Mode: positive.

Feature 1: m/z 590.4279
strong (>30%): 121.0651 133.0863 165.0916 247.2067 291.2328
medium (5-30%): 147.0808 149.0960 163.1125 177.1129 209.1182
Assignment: Ion C31H60NO9+, likely [M+NH4]+ of C31H56O9; structure open. (p = 0.98). tR 980 s.
Fragment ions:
- m/z 121.0651 C8H9O+
- m/z 147.0808 C10H11O+
- m/z 149.0960 C10H13O+
- m/z 163.1125 C11H15O+
- m/z 165.0916 C10H13O2+
- m/z 209.1182 C12H17O3+
- m/z 247.2067 C17H27O+
- m/z 291.2328 C19H31O2+
Ranked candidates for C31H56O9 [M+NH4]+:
- CCCCCCCCCc1ccc(OCCOCCOCCOCCOCCOCCOCCOCCO)cc1 0.48
- CCC(C)CCC(CC)c1ccc(OCCOCCOCCOCCOCCOCCOCCOCCO)cc1 0.04
- CCCCCCC(C)(C)c1ccc(OCCOCCOCCOCCOCCOCCOCCOCCO)cc1 0.04
- CCCCC(CCCC)c1ccc(OCCOCCOCCOCCOCCOCCOCCOCCO)cc1 0.03
- none of these 0.41

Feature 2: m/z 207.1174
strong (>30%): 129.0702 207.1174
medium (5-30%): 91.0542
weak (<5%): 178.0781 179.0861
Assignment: The ion is C16H15+. (p = 1.00). tR 983 s.
Fragment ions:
- m/z 91.0542 C7H7+
- m/z 129.0702 C10H9+
- m/z 179.0861 C14H11+
- m/z 207.1174 C16H15+ precursor

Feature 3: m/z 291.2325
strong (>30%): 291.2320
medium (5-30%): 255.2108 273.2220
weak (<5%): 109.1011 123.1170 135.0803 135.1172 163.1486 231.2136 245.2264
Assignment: Ion C19H31O2+, likely [M+H]+ of C19H30O2; structure open. (p = 0.85). tR 985 s.
Fragment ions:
- m/z 109.1011 C8H13+
- m/z 123.1170 C9H15+
- m/z 135.0803 C9H11O+
- m/z 135.1172 C10H15+
- m/z 163.1486 C12H19+
- m/z 245.2264 C18H29+
- m/z 255.2108 C19H27+
- m/z 273.2220 C19H29O+
- m/z 291.2320 C19H31O2+ precursor
Ranked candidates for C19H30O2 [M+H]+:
- androst-5-en-3beta,17beta-diol, CC12CCC(O)CC1=CCC1C2CCC2(C)C(O)CCC12 0.14
- none of these 0.86

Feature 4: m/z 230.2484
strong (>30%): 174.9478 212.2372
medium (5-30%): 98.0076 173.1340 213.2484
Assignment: The ion is C14H32NO+. (p = 0.98). tR 996 s.
Fragment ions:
- m/z 212.2372 C14H30N+
Ranked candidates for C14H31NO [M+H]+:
- 14-aminotetradecan-1-ol, NCCCCCCCCCCCCCCO 0.20
- 12-(dimethylamino)dodecan-2-ol, CC(O)CCCCCCCCCCN(C)C 0.07
- 12-(dimethylamino)dodecan-6-ol, CCCCCC(O)CCCCCCN(C)C 0.06
- none of these 0.67

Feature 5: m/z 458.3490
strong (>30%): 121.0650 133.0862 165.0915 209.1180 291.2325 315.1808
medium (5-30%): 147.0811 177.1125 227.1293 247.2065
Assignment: Ion C25H48NO6+, likely [M+NH4]+ of C25H44O6; structure open. (p = 1.00). tR 1000 s.
Fragment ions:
- m/z 121.0650 C8H9O+
- m/z 147.0811 C10H11O+
- m/z 165.0915 C10H13O2+
- m/z 209.1180 C12H17O3+
- m/z 227.1293 C12H19O4+
- m/z 247.2065 C17H27O+
- m/z 315.1808 C16H27O6+
Ranked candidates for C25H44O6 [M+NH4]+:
- CCCCCCC(C)(C)c1ccc(OCCOCCOCCOCCOCCO)cc1 0.43
- CCCCCCCCCc1ccc(OCCOCCOCCOCCOCCO)cc1 0.11
- CCCCCC(C)(CC)c1ccc(OCCOCCOCCOCCOCCO)cc1 0.04
- CCC(C)CCC(CC)c1ccc(OCCOCCOCCOCCOCCO)cc1 0.04
- none of these 0.38

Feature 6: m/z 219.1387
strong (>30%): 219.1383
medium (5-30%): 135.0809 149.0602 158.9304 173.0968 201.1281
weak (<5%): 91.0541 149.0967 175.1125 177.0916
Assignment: The ion is C14H19O2+. (p = 1.00). tR 1023 s.
Fragment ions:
- m/z 91.0541 C7H7+
- m/z 135.0809 C9H11O+
- m/z 149.0602 C9H9O2+
- m/z 149.0967 C10H13O+
- m/z 173.0968 C12H13O+
- m/z 175.1125 C12H15O+
- m/z 177.0916 C11H13O2+
- m/z 201.1281 C14H17O+
- m/z 219.1383 C14H19O2+ precursor

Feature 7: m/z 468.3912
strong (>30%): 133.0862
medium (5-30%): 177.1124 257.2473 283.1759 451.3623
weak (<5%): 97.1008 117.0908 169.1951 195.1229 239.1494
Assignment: Ion C24H54NO7+, likely [M+NH4]+ of C24H50O7; structure open. (p = 0.93). tR 1038 s.
Fragment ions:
- m/z 97.1008 C7H13+
- m/z 239.1494 C10H23O6+
- m/z 257.2473 C16H33O2+
- m/z 283.1759 C12H27O7+
- m/z 451.3623 C24H51O7+
Ranked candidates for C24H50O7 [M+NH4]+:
- Hexaethylene glycol monododecyl ether, CCCCCCCCCCCCOCCOCCOCCOCCOCCOCCO 0.30
- CCCCCCCCCCC(C)OCCOCCOCCOCCOCCOCCO (in silico) 0.07
- CC(C)CC(C)CC(CC(C)C)OCCOCCOCCOCCOCCOCCO 0.07
- none of these 0.56

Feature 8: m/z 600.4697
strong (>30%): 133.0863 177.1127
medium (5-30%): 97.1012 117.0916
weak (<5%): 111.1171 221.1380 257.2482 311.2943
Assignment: [M+NH4]+ of C30H62O10: Polidocanol, CCCCCCCCCCCCOCCOCCOCCOCCOCCOCCOCCOCCOCCO, or an isomer much like it. (p = 0.90). tR 1053 s.
Fragment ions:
- m/z 97.1012 C7H13+
- m/z 111.1171 C8H15+
- m/z 117.0916 C6H13O2+
- m/z 133.0863 C6H13O3+
- m/z 177.1127 C8H17O4+
- m/z 221.1380 C10H21O5+
Ranked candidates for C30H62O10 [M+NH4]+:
- Polidocanol, CCCCCCCCCCCCOCCOCCOCCOCCOCCOCCOCCOCCOCCO 0.90
- none of these 0.10

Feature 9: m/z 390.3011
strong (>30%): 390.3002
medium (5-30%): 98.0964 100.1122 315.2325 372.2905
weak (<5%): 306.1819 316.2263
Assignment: Ion C24H40NO3+, likely [M+H]+ of C24H39NO3; structure open. (p = 0.93). tR 1071 s.
Fragment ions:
- m/z 98.0964 C6H12N+
- m/z 100.1122 C6H14N+
- m/z 315.2325 C21H31O2+
- m/z 372.2905 C24H38NO2+
- m/z 390.3002 C24H40NO3+ precursor

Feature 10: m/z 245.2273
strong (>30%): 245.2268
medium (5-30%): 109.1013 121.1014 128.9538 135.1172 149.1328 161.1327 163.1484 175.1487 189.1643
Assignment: The ion is C18H29+. (p = 1.00). tR 1076 s.
Fragment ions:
- m/z 109.1013 C8H13+
- m/z 121.1014 C9H13+
- m/z 135.1172 C10H15+
- m/z 149.1328 C11H17+
- m/z 161.1327 C12H17+
- m/z 163.1484 C12H19+
- m/z 175.1487 C13H19+
- m/z 189.1643 C14H21+
- m/z 245.2268 C18H29+ precursor
Ranked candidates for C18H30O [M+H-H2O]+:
- octadeca-7,9,12,15-tetraen-6-ol, CCC=CCC=CCC=CC=CC(O)CCCCC 0.44
- octadeca-3,6,10,12-tetraen-9-ol, CCC=CCC=CCC(O)C=CC=CCCCCC 0.06
- octadeca-4,6,9,12-tetraen-3-ol, CCCCCC=CCC=CCC=CC=CC(O)CC 0.04
- none of these 0.46

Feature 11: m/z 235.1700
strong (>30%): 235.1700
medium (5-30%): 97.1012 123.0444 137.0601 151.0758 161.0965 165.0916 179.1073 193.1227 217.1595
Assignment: Ion C15H23O2+, likely [M+H]+ of C15H22O2; structure open. (p = 0.93). tR 1097 s.
Fragment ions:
- m/z 97.1012 C7H13+
- m/z 123.0444 C7H7O2+
- m/z 137.0601 C8H9O2+
- m/z 151.0758 C9H11O2+
- m/z 161.0965 C11H13O+
- m/z 165.0916 C10H13O2+
- m/z 179.1073 C11H15O2+
- m/z 193.1227 C12H17O2+
- m/z 217.1595 C15H21O+
- m/z 235.1700 C15H23O2+ precursor

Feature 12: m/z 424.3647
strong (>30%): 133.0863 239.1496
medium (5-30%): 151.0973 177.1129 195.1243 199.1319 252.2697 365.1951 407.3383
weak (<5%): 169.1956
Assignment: [M+NH4]+ of C22H46O6: Laureth-5, CCCCCCCCCCCCOCCOCCOCCOCCOCCO, or an isomer much like it. (p = 0.92). tR 1122 s.
Fragment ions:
- m/z 151.0973 C6H15O4+
- m/z 169.1956 C12H25+
- m/z 239.1496 C10H23O6+
- m/z 407.3383 C22H47O6+
Ranked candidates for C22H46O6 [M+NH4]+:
- Laureth-5, CCCCCCCCCCCCOCCOCCOCCOCCOCCO 0.43
- none of these 0.57

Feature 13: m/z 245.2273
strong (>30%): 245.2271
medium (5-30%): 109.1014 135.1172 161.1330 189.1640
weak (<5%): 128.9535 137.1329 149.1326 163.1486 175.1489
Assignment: The ion is C18H29+. (p = 0.99). tR 1138 s.
Fragment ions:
- m/z 109.1014 C8H13+
- m/z 135.1172 C10H15+
- m/z 137.1329 C10H17+
- m/z 149.1326 C11H17+
- m/z 161.1330 C12H17+
- m/z 163.1486 C12H19+
- m/z 175.1489 C13H19+
- m/z 189.1640 C14H21+
- m/z 245.2271 C18H29+ precursor

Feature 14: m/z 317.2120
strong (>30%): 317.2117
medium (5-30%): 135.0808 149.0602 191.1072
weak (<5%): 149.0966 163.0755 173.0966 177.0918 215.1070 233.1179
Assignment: The ion is C20H29O3+. (p = 0.99). tR 1157 s.
Fragment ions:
- m/z 135.0808 C9H11O+
- m/z 149.0602 C9H9O2+
- m/z 149.0966 C10H13O+
- m/z 163.0755 C10H11O2+
- m/z 173.0966 C12H13O+
- m/z 177.0918 C11H13O2+
- m/z 191.1072 C12H15O2+
- m/z 215.1070 C14H15O2+
- m/z 233.1179 C14H17O3+
- m/z 317.2117 C20H29O3+ precursor

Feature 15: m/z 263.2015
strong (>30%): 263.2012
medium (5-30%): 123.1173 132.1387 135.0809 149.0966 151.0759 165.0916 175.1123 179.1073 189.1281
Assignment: The ion is C17H27O2+. (p = 0.99). tR 1162 s.
Fragment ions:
- m/z 123.1173 C9H15+
- m/z 135.0809 C9H11O+
- m/z 149.0966 C10H13O+
- m/z 151.0759 C9H11O2+
- m/z 165.0916 C10H13O2+
- m/z 175.1123 C12H15O+
- m/z 179.1073 C11H15O2+
- m/z 189.1281 C13H17O+
- m/z 263.2012 C17H27O2+ precursor

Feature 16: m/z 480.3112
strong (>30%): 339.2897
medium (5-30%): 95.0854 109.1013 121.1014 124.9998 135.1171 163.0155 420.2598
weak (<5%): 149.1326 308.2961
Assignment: Fragments are those of a lysophosphatidylethanolamine. Mass fits LPE 18:1, C23H46NO7P, as [M+H]+. tR 1175 s.
Fragment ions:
- m/z 95.0854 C7H11+
- m/z 109.1013 C8H13+
- m/z 121.1014 C9H13+
- m/z 135.1171 C10H15+
- m/z 149.1326 C11H17+
- m/z 163.0155 C5H8O4P+
- m/z 308.2961 C20H38NO+
- m/z 339.2897 C21H39O3+

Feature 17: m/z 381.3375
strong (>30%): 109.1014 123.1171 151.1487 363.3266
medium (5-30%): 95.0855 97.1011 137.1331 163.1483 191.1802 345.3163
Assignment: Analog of FA 22:1; mass difference +42.0106, +C2H2O. Likely C24H44O3, observed as [M+H]+. The scaffold is a hypothesis. tR 1208 s.
Fragment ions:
- m/z 95.0855 C7H11+
- m/z 97.1011 C7H13+
- m/z 109.1014 C8H13+
- m/z 123.1171 C9H15+
- m/z 137.1331 C10H17+
- m/z 151.1487 C11H19+
- m/z 163.1483 C12H19+
- m/z 191.1802 C14H23+
- m/z 345.3163 C24H41O+
- m/z 363.3266 C24H43O2+

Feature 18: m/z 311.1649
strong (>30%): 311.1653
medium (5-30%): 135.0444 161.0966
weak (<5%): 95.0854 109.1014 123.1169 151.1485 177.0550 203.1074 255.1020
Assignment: [M+H]+ of Avobenzone (C20H22O3); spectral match. COc1ccc(C(=O)CC(=O)c2ccc(C(C)(C)C)cc2)cc1 Stereochemistry is not determined. tR 1218 s.
Fragment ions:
- m/z 95.0854 C7H11+
- m/z 109.1014 C8H13+
- m/z 123.1169 C9H15+
- m/z 135.0444 C8H7O2+ methylenedioxybenzyl or methoxybenzoyl
- m/z 161.0966 C11H13O+ (piece *C(=O)c1ccc(C(C)(C)C)cc1)
- m/z 177.0550 C10H9O3+ (piece *C(=O)CC(=O)c1ccc(OC)cc1)
- m/z 203.1074 C13H15O2+ (piece *C(=O)CC(=O)c1ccc(C(C)(C)C)cc1)
- m/z 255.1020 C16H15O3+ (piece *c1ccc(C(=O)CC(=O)c2ccc(OC)cc2)cc1)
- m/z 311.1653 C20H23O3+ precursor

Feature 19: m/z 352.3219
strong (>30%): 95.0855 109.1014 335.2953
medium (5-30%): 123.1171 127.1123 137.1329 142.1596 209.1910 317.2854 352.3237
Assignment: The ion is C22H42NO2+. (p = 0.99). tR 1226 s.
Fragment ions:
- m/z 95.0855 C7H11+
- m/z 109.1014 C8H13+
- m/z 123.1171 C9H15+
- m/z 127.1123 C8H15O+
- m/z 137.1329 C10H17+
- m/z 142.1596 C9H20N+
- m/z 209.1910 C14H25O+
- m/z 317.2854 C22H37O+
- m/z 335.2953 C22H39O2+
- m/z 352.3237 C22H42NO2+ precursor

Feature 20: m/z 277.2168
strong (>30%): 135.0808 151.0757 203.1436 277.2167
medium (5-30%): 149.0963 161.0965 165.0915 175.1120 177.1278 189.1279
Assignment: The ion is C18H29O2+. (p = 1.00). tR 1248 s.
Fragment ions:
- m/z 135.0808 C9H11O+
- m/z 149.0963 C10H13O+
- m/z 151.0757 C9H11O2+
- m/z 161.0965 C11H13O+
- m/z 165.0915 C10H13O2+
- m/z 175.1120 C12H15O+
- m/z 177.1278 C12H17O+
- m/z 189.1279 C13H17O+
- m/z 203.1436 C14H19O+
- m/z 277.2167 C18H29O2+ precursor

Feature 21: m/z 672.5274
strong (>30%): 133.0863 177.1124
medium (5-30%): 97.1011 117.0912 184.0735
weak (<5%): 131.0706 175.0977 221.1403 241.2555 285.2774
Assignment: Ion C34H74NO11+, likely [M+NH4]+ of C34H70O11; structure open. (p = 0.93). tR 1294 s.
Fragment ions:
- m/z 97.1011 C7H13+
- m/z 117.0912 C6H13O2+
- m/z 133.0863 C6H13O3+
- m/z 177.1124 C8H17O4+
Ranked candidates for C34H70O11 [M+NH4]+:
- CCCCCCCCCCCCCCOCCOCCOCCOCCOCCOCCOCCOCCOCCOCCO 0.49
- none of these 0.51

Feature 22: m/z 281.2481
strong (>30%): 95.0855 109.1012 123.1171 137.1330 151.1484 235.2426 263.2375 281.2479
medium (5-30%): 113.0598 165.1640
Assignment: The ion is C18H33O2+. (p = 1.00). tR 1317 s.
Fragment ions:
- m/z 95.0855 C7H11+
- m/z 109.1012 C8H13+
- m/z 113.0598 C6H9O2+
- m/z 123.1171 C9H15+
- m/z 137.1330 C10H17+
- m/z 151.1484 C11H19+
- m/z 165.1640 C12H21+
- m/z 235.2426 C17H31+
- m/z 263.2375 C18H31O+
- m/z 281.2479 C18H33O2+ precursor

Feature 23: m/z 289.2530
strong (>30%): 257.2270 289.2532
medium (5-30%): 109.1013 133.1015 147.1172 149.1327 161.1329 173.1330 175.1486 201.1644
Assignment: The ion is C20H33O+. (p = 1.00). tR 1361 s.
Fragment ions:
- m/z 109.1013 C8H13+
- m/z 133.1015 C10H13+
- m/z 147.1172 C11H15+
- m/z 149.1327 C11H17+
- m/z 161.1329 C12H17+
- m/z 173.1330 C13H17+
- m/z 175.1486 C13H19+
- m/z 201.1644 C15H21+
- m/z 257.2270 C19H29+
- m/z 289.2532 C20H33O+ precursor

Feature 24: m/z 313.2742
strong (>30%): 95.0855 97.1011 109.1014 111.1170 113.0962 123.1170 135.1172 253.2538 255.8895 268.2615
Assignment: Ion C19H37O3+, likely [M+H]+ of C19H36O3; structure open. (p = 1.00). tR 1391 s.
Fragment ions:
- m/z 95.0855 C7H11+
- m/z 97.1011 C7H13+
- m/z 109.1014 C8H13+
- m/z 111.1170 C8H15+
- m/z 113.0962 C7H13O+
- m/z 123.1170 C9H15+
- m/z 135.1172 C10H15+
- m/z 253.2538 C17H33O+

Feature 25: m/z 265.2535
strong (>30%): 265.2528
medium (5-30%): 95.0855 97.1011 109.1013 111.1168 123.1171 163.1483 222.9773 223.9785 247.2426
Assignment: The ion is C18H33O+. Likely class: Fatty Acyls. (p = 1.00). tR 1400 s.
Fragment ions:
- m/z 95.0855 C7H11+
- m/z 97.1011 C7H13+
- m/z 109.1013 C8H13+
- m/z 111.1168 C8H15+
- m/z 123.1171 C9H15+
- m/z 163.1483 C12H19+
- m/z 247.2426 C18H31+
- m/z 265.2528 C18H33O+ precursor

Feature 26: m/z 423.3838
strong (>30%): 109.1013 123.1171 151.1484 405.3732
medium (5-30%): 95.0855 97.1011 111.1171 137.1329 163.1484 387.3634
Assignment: The ion is C27H51O3+. (p = 0.93). tR 1491 s.
Fragment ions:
- m/z 95.0855 C7H11+
- m/z 97.1011 C7H13+
- m/z 109.1013 C8H13+
- m/z 111.1171 C8H15+
- m/z 123.1171 C9H15+
- m/z 137.1329 C10H17+
- m/z 151.1484 C11H19+
- m/z 163.1484 C12H19+
- m/z 387.3634 C27H47O+
- m/z 405.3732 C27H49O2+

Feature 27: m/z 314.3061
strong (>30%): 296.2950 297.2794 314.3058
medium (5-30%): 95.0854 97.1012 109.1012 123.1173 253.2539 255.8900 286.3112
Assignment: [M+H]+ of C19H39NO2. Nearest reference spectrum Heptadecanoyl Ethanolamide, CCCCCCCCCCCCCCCCC(=O)NCCO; the fit is partial, so an isomer is as likely. In shorthand, NAE 17:0. Branching and double-bond position are not determined by this spectrum. tR 1513 s.
Fragment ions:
- m/z 95.0854 C7H11+
- m/z 97.1012 C7H13+
- m/z 109.1012 C8H13+
- m/z 123.1173 C9H15+
- m/z 253.2539 C17H33O+
- m/z 296.2950 C19H38NO+
- m/z 297.2794 C19H37O2+
- m/z 314.3058 C19H40NO2+ precursor

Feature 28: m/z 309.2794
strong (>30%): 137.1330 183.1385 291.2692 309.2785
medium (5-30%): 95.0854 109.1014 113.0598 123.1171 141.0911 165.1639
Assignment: The ion is C20H37O2+. (p = 1.00). tR 1523 s.
Fragment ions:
- m/z 95.0854 C7H11+
- m/z 109.1014 C8H13+
- m/z 113.0598 C6H9O2+
- m/z 123.1171 C9H15+
- m/z 137.1330 C10H17+
- m/z 141.0911 C8H13O2+
- m/z 165.1639 C12H21+
- m/z 183.1385 C11H19O2+
- m/z 291.2692 C20H35O+
- m/z 309.2785 C20H37O2+ precursor

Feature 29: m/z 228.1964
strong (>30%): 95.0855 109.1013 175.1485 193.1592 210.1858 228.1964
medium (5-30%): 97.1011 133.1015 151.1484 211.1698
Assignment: The ion is C13H26NO2+. Likely class: Fatty Acyls. (p = 1.00). tR 1556 s.
Fragment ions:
- m/z 95.0855 C7H11+
- m/z 97.1011 C7H13+
- m/z 109.1013 C8H13+
- m/z 133.1015 C10H13+
- m/z 151.1484 C11H19+
- m/z 175.1485 C13H19+
- m/z 193.1592 C13H21O+
- m/z 210.1858 C13H24NO+
- m/z 211.1698 C13H23O2+
- m/z 228.1964 C13H26NO2+ precursor

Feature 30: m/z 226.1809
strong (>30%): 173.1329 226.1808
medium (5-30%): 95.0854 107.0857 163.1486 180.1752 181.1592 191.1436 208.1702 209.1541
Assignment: The ion is C13H24NO2+. (p = 1.00). tR 1559 s.
Fragment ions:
- m/z 95.0854 C7H11+
- m/z 107.0857 C8H11+
- m/z 163.1486 C12H19+
- m/z 173.1329 C13H17+
- m/z 180.1752 C12H22N+
- m/z 181.1592 C12H21O+
- m/z 191.1436 C13H19O+
- m/z 208.1702 C13H22NO+
- m/z 209.1541 C13H21O2+
- m/z 226.1808 C13H24NO2+ precursor

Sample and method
Sample origin: Homo sapiens
Instrument: LTQ Orbitrap Velos
This injection: treatment: mock infection (no virus); material: primary lung fibroblasts; method: lipidomics LC-MS/MS, positive mode, HSS T3, LTQ Orbitrap Velos; time: 12 h
Dataset: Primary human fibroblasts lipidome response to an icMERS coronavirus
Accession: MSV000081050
